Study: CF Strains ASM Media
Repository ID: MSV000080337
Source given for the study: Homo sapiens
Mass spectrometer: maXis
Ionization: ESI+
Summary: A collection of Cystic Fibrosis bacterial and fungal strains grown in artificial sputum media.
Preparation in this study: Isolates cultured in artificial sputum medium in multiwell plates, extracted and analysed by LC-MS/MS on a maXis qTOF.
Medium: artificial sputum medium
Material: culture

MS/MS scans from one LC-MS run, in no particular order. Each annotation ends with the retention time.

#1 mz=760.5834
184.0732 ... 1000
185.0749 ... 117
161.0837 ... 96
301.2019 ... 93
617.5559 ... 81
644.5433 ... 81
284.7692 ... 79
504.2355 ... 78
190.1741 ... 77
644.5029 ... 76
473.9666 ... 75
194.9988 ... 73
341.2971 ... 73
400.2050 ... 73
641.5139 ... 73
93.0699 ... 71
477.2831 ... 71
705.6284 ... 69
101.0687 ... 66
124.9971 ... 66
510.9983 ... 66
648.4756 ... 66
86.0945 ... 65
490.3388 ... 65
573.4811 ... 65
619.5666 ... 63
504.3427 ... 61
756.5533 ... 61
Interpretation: Composition C42H83NO8P+; not identified further. Class: Glycerophospholipids. Estimated probability 0.96. Elutes at 11.3 min.
Fragment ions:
  93.0699 = C7H9+
  184.0732 = C5H15NO4P+
  301.2019 = C16H29O5+
  504.3427 = C26H51NO6P+
  619.5666 = C40H75O4+
  644.5029 = C36H71NO6P+

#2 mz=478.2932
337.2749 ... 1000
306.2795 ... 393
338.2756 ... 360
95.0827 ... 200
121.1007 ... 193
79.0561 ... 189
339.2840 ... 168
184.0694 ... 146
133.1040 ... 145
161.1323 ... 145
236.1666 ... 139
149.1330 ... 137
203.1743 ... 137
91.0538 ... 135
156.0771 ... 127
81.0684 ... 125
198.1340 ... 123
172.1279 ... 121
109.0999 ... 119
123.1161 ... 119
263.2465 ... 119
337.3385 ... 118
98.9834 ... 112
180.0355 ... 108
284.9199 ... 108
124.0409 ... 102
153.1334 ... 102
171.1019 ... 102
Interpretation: Composition C23H45NO7P+; not identified further. Class: Glycerophospholipids. Estimated probability 0.99. Elutes at 6.5 min.
Fragment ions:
  91.0538 = C7H7+
  98.9834 = H4O4P+
  109.0999 = C8H13+
  121.1007 = C9H13+
  123.1161 = C9H15+
  149.1330 = C11H17+
  156.0771 = C4H15NO3P+
  161.1323 = C12H17+
  171.1019 = C9H15O3+
  236.1666 = C14H22NO2+
  306.2795 = C20H36NO+
  337.2749 = C21H37O3+

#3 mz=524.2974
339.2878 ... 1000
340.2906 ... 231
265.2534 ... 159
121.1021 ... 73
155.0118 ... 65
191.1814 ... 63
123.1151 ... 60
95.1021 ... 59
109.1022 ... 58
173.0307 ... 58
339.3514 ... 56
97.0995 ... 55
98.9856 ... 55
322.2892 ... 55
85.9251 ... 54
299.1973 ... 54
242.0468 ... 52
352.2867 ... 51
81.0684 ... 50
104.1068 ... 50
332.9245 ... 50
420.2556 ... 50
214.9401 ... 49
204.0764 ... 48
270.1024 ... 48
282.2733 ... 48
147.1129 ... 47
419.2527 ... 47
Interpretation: Composition C24H47NO9P+; not identified further. Class: Glycerophospholipids. Estimated probability 0.98. Elutes at 6.8 min.
Fragment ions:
  98.9856 = H4O4P+
  104.1068 = C5H14NO+
  109.1022 = C8H13+
  121.1021 = C9H13+
  265.2534 = C18H33O+
  299.1973 = C13H32O5P+
  339.2878 = C21H39O3+
  352.2867 = C21H38NO3+

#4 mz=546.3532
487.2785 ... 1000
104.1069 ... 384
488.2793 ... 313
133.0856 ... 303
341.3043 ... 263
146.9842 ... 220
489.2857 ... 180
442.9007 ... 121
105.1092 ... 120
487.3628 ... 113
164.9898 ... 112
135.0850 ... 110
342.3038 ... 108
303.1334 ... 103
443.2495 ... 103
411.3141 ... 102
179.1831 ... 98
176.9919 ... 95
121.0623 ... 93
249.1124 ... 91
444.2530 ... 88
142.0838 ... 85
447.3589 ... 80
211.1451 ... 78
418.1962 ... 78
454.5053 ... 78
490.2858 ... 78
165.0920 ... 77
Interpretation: Lipid LPC 18:0 (C26H54NO7P, [M+Na]+); chains and positions are not fixed. Estimated probability 0.93. Elutes at 7.4 min.
Fragment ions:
  104.1069 = C5H14NO+
  121.0623 = C6H10NaO+
  142.0838 = C5H13NNaO2+
  146.9842 = C4H4O4P+
  165.0920 = C10H13O2+
  176.9919 = C3H7NaO5P+
  249.1124 = C14H17O4+
  303.1334 = C12H25NaO5P+
  341.3043 = C21H41O3+
  418.1962 = C17H34NNaO7P+
  447.3589 = C25H52O4P+ loss of CH2NNaO3
  487.2785 = C23H45NaO7P+ loss of C3H9N

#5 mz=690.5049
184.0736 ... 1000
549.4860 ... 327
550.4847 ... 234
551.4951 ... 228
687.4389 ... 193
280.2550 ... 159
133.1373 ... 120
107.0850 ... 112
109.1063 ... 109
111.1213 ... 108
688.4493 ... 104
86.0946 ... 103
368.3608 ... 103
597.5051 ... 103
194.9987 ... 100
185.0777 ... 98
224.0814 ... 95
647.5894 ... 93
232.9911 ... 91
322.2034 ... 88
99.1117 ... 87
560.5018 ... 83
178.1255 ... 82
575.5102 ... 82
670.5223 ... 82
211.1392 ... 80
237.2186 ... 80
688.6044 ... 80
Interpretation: Tentative composition C37H73NO8P+. Class: Glycerophospholipids. Estimated probability 0.83. Elutes at 8.9 min.
Fragment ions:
  107.0850 = C8H11+
  184.0736 = C5H15NO4P+
  322.2034 = C18H28NO4+
  549.4860 = C35H65O4+
  550.4847 = C34H64NO4+
  560.5018 = C36H66NO3+
